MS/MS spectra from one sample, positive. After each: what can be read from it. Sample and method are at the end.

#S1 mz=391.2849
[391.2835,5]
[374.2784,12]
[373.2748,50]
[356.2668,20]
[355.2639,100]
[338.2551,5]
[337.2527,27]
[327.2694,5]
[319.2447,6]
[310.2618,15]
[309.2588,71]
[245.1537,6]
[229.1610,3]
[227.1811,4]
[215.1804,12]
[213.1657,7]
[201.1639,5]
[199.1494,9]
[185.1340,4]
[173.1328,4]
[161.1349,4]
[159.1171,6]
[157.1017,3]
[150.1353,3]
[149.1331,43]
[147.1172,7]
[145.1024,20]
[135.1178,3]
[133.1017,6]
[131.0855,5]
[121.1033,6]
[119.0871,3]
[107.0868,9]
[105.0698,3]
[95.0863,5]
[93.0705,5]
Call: C24H38O4, seen as [M+H]+. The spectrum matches 12-Ketolithocholic acid, CC(CCC(=O)O)C1CCC2C3CCC4CC(O)CCC4(C)C3CC(=O)C12C (MSI level 2). Class: Lipids and lipid-like molecules > Steroids and steroid derivatives. RT = 3.6 min.
Peak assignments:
  391.2835: precursor
  373.2748: C24H37O3+ (H2O lost)
  355.2639: C24H35O2+ (2 H2O lost)
  337.2527: C24H33O+ (3 H2O lost)
  327.2694: C23H35O+ (CH2O2 + H2O lost)
  309.2588: C23H33+ (CH6O4 lost)
  245.1537: C16H21O2+
  201.1639: C15H21+
  173.1328: C13H17+
  159.1171: C12H15+
  157.1017: C12H13+
  147.1172: C11H15+
  133.1017: C10H13+
  131.0855: C10H11+
  105.0698: C8H9+
  95.0863: C7H11+
  93.0705: C7H9+

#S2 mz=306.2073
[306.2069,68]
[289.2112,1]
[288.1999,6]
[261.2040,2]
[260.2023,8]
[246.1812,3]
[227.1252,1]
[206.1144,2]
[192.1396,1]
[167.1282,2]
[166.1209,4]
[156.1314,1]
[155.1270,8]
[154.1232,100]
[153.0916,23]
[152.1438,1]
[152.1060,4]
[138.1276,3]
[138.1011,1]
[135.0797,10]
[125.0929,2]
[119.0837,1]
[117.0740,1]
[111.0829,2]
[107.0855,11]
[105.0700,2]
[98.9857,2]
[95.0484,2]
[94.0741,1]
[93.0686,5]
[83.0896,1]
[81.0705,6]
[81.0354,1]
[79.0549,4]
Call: The ion is C18H28NO3+. RT = 3.7 min.
Peak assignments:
  306.2069: precursor
  154.1232: C9H16NO+
  153.0916: C9H13O2+
  152.1060: C9H14NO+
  135.0797: C9H11O+
  107.0855: C8H11+
  81.0705: C6H9+

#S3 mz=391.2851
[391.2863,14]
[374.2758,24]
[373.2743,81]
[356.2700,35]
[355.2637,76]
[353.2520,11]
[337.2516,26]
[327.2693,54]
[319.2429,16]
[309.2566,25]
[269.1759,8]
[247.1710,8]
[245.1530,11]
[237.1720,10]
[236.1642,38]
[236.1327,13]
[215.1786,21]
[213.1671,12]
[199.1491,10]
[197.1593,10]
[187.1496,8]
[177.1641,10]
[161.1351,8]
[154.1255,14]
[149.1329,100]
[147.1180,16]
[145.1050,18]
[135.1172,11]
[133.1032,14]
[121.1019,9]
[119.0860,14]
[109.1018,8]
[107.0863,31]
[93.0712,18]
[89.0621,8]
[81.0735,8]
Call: Likely formula C24H38O4 ([M+H]+, ion C24H39O4+). Likely class: Steroids and steroid derivatives. RT = 3.6 min.
Chance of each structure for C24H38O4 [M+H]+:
  12-Ketolithocholic acid, CC(CCC(=O)O)C1CCC2C3CCC4CC(O)CCC4(C)C3CC(=O)C12C: 20%
  3beta-Hydroxy-11-oxo-5beta-cholan-24-oic Acid, CC(CCC(=O)O)C1CCC2C3CCC4CC(O)CCC4(C)C3C(=O)CC12C: 6%
  3a,7k-chenodeoxy-cholic-acid, CC(CCC(=O)O)C1CCC2C3C(=O)CC4CC(O)CCC4(C)C3CCC12C: 6%
  7beta-Hydroxy-12-oxo-5beta-cholan-24-oic Acid, CC(CCC(=O)O)C1CCC2C3C(O)CC4CCCCC4(C)C3CC(=O)C12C: 3%
  something else: 65%
Peak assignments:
  391.2863: precursor
  373.2743: C24H37O3+ (H2O lost)
  355.2637: C24H35O2+ (2 H2O lost)
  337.2516: C24H33O+ (3 H2O lost)
  327.2693: C23H35O+ (CH2O2 + H2O lost)
  319.2429: C24H31+ (H8O4 lost)
  309.2566: C23H33+ (CH6O4 lost)
  245.1530: C16H21O2+
  215.1786: C16H23+
  177.1641: C13H21+
  149.1329: C11H17+
  135.1172: C10H15+
  119.0860: C9H11+
  109.1018: C8H13+

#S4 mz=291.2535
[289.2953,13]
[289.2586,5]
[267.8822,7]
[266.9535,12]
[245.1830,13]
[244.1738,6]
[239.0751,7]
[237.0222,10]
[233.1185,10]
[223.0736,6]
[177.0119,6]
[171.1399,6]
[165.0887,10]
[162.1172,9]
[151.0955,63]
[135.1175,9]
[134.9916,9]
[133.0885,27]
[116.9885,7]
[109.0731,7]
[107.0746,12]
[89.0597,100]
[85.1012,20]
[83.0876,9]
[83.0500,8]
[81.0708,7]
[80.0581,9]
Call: Likely formula C16H34O4 ([M+H]+, ion C16H35O4+). Likely class: Organooxygen compounds. RT = 4.4 min.
Chance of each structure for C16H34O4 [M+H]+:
  2-[2-(2-decoxyethoxy)ethoxy]ethanol, CCCCCCCCCCOCCOCCOCCO: 38%
  2-[2-[2-(3-methylnonoxy)ethoxy]ethoxy]ethanol, CCCCCCC(C)CCOCCOCCOCCO: 4%
  something else: 58%
Peak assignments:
  151.0955: C6H15O4+
  135.1175: C10H15+
  85.1012: C6H13+

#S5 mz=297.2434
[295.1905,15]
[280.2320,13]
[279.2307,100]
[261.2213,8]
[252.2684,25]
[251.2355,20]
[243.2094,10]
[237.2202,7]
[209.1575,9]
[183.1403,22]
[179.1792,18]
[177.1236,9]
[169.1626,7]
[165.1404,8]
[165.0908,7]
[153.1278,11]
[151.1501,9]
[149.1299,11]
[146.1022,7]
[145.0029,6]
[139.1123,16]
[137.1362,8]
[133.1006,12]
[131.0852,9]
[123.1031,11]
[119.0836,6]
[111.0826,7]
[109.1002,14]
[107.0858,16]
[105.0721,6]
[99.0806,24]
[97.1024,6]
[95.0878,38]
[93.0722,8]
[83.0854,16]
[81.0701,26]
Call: The ion is C18H33O3+. RT = 5.0 min.
Peak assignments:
  279.2307: C18H31O2+ (H2O lost)
  261.2213: C18H29O+ (2 H2O lost)
  251.2355: C17H31O+ (CH2O2 lost)
  243.2094: C18H27+ (3 H2O lost)
  237.2202: C16H29O+ (C2H4O2 lost)
  179.1792: C13H23+
  153.1278: C10H17O+
  139.1123: C9H15O+
  133.1006: C10H13+
  131.0852: C10H11+
  109.1002: C8H13+
  107.0858: C8H11+
  99.0806: C6H11O+
  83.0854: C6H11+
  81.0701: C6H9+

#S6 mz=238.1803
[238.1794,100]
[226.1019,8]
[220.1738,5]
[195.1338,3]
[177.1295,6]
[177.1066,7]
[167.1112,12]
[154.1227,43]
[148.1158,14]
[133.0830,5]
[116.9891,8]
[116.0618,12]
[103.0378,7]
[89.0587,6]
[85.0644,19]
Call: The ion is C14H24NO2+. RT = 3.2 min.
Peak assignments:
  238.1794: precursor
  154.1227: C9H16NO+ (C5H8O lost)
  116.0618: C9H8+•
  85.0644: C5H9O+

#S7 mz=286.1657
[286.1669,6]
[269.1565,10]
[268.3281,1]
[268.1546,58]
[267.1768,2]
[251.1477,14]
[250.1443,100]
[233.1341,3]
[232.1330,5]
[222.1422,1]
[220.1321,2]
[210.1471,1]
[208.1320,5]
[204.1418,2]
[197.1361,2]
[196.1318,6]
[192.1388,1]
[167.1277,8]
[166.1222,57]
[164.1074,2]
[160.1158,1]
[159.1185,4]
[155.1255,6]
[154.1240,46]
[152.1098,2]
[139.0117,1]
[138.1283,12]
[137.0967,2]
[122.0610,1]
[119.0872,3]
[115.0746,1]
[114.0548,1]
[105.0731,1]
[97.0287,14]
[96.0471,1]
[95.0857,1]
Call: Likely formula C14H23NO5 ([M+H]+, ion C14H24NO5+). RT = 2.5 min.
Peak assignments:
  286.1669: precursor
  268.1546: C14H22NO4+ (H2O lost)
  250.1443: C14H20NO3+ (2 H2O lost)
  232.1330: C14H18NO2+ (3 H2O lost)
  208.1320: C12H18NO2+ (C2H6O3 lost)
  196.1318: C11H18NO2+ (C3H6O3 lost)
  166.1222: C10H16NO+
  138.1283: C9H16N+
  97.0287: C5H5O2+

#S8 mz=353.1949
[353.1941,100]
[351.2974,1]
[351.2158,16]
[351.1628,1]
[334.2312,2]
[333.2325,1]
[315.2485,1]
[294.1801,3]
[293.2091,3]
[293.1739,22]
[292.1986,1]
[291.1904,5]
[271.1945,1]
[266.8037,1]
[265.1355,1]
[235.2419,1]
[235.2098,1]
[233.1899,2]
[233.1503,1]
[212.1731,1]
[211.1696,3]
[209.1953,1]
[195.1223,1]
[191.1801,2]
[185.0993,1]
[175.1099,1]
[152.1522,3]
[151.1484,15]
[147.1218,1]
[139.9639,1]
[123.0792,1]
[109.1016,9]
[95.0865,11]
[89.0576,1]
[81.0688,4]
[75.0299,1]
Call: Likely formula C17H30O6 ([M+Na]+, ion C17H30NaO6+). RT = 4.2 min.
Chance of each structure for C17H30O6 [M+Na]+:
  (3,7-diacetyloxy-2,8-dimethylnonan-5-yl) acetate, CC(=O)OC(CC(OC(C)=O)C(C)C)CC(OC(C)=O)C(C)C: 11%
  2,2-bis(acetyloxymethyl)nonyl acetate, CCCCCCCC(COC(C)=O)(COC(C)=O)COC(C)=O: 11%
  something else: 78%
Peak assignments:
  353.1941: precursor
  293.1739: C17H25O4+ (H5NaO2 lost)
  233.1899: C16H25O+
  233.1503: C13H22NaO2+
  211.1696: C13H23O2+
  195.1223: C8H19O5+
  191.1801: C14H23+
  151.1484: C11H19+
  123.0792: C8H11O+
  109.1016: C8H13+
  81.0688: C6H9+

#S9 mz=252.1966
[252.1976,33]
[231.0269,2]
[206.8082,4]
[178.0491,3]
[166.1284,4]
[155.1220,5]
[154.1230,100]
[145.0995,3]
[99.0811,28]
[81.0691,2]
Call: The ion is C15H26NO2+. RT = 3.4 min.
Peak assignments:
  252.1976: precursor
  154.1230: C9H16NO+ (C6H10O lost)
  99.0811: C6H11O+

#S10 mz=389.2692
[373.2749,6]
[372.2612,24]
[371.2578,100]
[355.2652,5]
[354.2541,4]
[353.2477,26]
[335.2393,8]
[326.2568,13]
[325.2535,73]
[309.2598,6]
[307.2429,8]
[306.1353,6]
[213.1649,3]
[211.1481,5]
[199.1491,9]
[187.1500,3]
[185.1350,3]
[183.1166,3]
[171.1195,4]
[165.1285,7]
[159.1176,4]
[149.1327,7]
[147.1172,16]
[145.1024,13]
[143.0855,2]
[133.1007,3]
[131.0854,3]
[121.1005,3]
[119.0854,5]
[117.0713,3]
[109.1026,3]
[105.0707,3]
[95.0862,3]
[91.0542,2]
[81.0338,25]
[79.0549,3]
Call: The ion is C24H37O4+. Likely class: Steroids and steroid derivatives. RT = 3.7 min.
Peak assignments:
  371.2578: C24H35O3+ (H2O lost)
  353.2477: C24H33O2+ (2 H2O lost)
  325.2535: C23H33O+ (CH2O2 + H2O lost)
  307.2429: C23H31+ (CH6O4 lost)
  211.1481: C16H19+
  149.1327: C11H17+
  147.1172: C11H15+
  119.0854: C9H11+
  81.0338: C5H5O+

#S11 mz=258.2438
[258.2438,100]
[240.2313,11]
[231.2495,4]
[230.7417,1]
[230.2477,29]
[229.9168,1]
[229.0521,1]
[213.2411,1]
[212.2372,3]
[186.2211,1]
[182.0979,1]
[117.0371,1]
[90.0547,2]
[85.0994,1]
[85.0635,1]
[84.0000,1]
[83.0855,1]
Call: Likely formula C15H31NO2 ([M+H]+, ion C15H32NO2+). RT = 4.4 min.
Peak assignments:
  258.2438: precursor
  240.2313: C15H30NO+ (H2O lost)
  230.2477: C14H32NO+ (CO lost)
  212.2372: C14H30N+ (CH2O2 lost)
  90.0547: C3H8NO2+
  83.0855: C6H11+

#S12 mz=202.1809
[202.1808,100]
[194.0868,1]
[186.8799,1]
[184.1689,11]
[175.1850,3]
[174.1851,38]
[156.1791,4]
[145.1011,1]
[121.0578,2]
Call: Likely formula C11H23NO2 ([M+H]+, ion C11H24NO2+). RT = 3.2 min.
Chance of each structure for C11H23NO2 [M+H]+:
  CCCCCCCCN(C=O)CCO (in silico): 18%
  something else: 82%
Peak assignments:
  202.1808: precursor
  184.1689: C11H22NO+ (H2O lost)
  174.1851: C10H24NO+ (CO lost)

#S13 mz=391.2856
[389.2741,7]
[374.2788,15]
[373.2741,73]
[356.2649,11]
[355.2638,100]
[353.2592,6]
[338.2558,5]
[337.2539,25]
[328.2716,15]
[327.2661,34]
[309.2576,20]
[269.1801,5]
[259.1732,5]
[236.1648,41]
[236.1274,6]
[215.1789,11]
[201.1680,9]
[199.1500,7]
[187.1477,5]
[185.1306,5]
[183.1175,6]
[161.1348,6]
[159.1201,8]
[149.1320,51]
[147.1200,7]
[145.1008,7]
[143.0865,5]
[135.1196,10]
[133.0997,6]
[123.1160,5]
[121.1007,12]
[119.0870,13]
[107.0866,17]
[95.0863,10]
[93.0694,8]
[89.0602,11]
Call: Likely formula C24H38O4 ([M+H]+, ion C24H39O4+). Likely class: Steroids and steroid derivatives. RT = 3.6 min.
Chance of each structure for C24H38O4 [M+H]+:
  12-Ketolithocholic acid, CC(CCC(=O)O)C1CCC2C3CCC4CC(O)CCC4(C)C3CC(=O)C12C: 20%
  3beta-Hydroxy-11-oxo-5beta-cholan-24-oic Acid, CC(CCC(=O)O)C1CCC2C3CCC4CC(O)CCC4(C)C3C(=O)CC12C: 6%
  3a,7k-chenodeoxy-cholic-acid, CC(CCC(=O)O)C1CCC2C3C(=O)CC4CC(O)CCC4(C)C3CCC12C: 6%
  7beta-Hydroxy-12-oxo-5beta-cholan-24-oic Acid, CC(CCC(=O)O)C1CCC2C3C(O)CC4CCCCC4(C)C3CC(=O)C12C: 3%
  something else: 65%
Peak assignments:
  373.2741: C24H37O3+ (H2O lost)
  355.2638: C24H35O2+ (2 H2O lost)
  327.2661: C23H35O+ (CH2O2 + H2O lost)
  309.2576: C23H33+ (CH6O4 lost)
  215.1789: C16H23+
  187.1477: C14H19+
  183.1175: C14H15+
  149.1320: C11H17+
  145.1008: C11H13+
  123.1160: C9H15+
  121.1007: C9H13+
  95.0863: C7H11+
  93.0694: C7H9+

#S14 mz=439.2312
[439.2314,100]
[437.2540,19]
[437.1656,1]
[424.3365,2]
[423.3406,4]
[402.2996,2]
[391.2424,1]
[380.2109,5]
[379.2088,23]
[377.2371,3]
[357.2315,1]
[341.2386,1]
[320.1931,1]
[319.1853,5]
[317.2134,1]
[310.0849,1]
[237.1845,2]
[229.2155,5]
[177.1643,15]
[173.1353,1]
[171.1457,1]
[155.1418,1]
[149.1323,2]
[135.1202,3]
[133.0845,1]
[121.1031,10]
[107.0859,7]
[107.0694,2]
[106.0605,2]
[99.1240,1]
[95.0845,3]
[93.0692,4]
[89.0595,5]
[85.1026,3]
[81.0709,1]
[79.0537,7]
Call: Likely formula C21H36O8 ([M+Na]+, ion C21H36NaO8+). Likely class: Carboxylic acids and derivatives. RT = 4.3 min.
Peak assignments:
  439.2314: precursor
  379.2088: C19H32NaO6+ (C2H4O2 lost)
  319.1853: C17H28NaO4+
  237.1845: C15H25O2+
  229.2155: C14H29O2+
  177.1643: C13H21+
  155.1418: C10H19O+
  149.1323: C11H17+
  107.0859: C8H11+
  107.0694: C4H11O3+
  95.0845: C7H11+
  93.0692: C7H9+
  89.0595: C4H9O2+
  79.0537: C6H7+

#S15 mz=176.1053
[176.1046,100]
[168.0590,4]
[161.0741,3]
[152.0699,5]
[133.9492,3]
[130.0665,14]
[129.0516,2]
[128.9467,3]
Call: Unassigned. RT = 2.6 min

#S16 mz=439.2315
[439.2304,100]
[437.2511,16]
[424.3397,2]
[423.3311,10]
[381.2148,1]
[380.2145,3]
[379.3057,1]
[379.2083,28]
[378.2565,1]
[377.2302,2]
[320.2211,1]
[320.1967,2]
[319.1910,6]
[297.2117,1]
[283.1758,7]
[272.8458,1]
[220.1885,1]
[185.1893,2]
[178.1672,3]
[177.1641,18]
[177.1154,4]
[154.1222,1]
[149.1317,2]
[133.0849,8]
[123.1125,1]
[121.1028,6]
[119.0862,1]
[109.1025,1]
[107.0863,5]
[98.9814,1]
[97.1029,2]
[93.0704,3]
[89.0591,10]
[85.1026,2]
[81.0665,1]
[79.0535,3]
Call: Likely formula C21H36O8 ([M+Na]+, ion C21H36NaO8+). RT = 4.3 min.
Peak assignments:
  439.2304: precursor
  379.2083: C19H32NaO6+ (C2H4O2 lost)
  377.2302: C20H34NaO5+ (CH2O3 lost)
  319.1910: C19H27O4+
  283.1758: C12H27O7+
  185.1893: C12H25O+
  177.1641: C13H21+
  149.1317: C11H17+
  133.0849: C6H13O3+
  119.0862: C9H11+
  93.0704: C7H9+
  89.0591: C4H9O2+
  79.0535: C6H7+

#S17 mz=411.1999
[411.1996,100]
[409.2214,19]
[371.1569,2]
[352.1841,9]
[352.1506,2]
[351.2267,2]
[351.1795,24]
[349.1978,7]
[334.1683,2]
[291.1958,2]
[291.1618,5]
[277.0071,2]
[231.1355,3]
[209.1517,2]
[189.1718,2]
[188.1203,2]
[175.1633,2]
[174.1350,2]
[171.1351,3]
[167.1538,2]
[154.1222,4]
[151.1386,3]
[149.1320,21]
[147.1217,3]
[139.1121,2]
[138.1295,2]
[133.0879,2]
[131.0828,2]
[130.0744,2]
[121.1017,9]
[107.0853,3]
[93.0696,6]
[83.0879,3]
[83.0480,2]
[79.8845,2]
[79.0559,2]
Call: Likely formula C19H32O8 ([M+Na]+, ion C19H32NaO8+). Likely class: Carboxylic acids and derivatives. RT = 3.6 min.
Peak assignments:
  411.1996: precursor
  351.1795: C19H27O6+ (H5NaO2 lost)
  349.1978: C18H30NaO5+ (CH2O3 lost)
  291.1958: C18H27O3+
  231.1355: C13H20NaO2+
  209.1517: C11H22NaO2+
  149.1320: C11H17+
  139.1121: C9H15O+
  121.1017: C9H13+
  107.0853: C8H11+
  93.0696: C7H9+
  83.0480: C5H7O+

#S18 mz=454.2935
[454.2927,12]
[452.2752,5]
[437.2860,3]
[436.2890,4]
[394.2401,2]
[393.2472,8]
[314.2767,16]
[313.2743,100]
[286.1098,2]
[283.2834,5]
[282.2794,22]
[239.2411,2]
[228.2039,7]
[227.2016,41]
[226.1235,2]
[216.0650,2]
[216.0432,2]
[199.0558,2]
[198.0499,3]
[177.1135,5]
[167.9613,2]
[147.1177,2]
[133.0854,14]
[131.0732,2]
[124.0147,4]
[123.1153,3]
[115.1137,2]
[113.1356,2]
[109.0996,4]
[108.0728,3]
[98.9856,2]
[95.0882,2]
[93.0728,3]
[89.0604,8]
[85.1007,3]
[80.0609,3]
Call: LPE 16:0, C21H44NO7P, [M+H]+; lysophosphatidylethanolamine by its class-specific fragments. The spectrum gives chain length, not branching or attachment site. RT = 4.5 min.
Peak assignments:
  454.2927: precursor
  313.2743: C19H37O3+
  282.2794: C18H36NO+
  133.0854: C6H13O3+
  89.0604: C4H9O2+

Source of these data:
Sample origin: Homo sapiens
Acquired on: maXis
Study design: Stool or swab samples from American Gut Project participants were compared by dietary plant diversity: people eating more than 30 types of plants per week versus fewer than 10. Untargeted LC-MS data were processed with MZmine for feature-based molecular networking.
Method: maXis QTOF LC-MS
Title: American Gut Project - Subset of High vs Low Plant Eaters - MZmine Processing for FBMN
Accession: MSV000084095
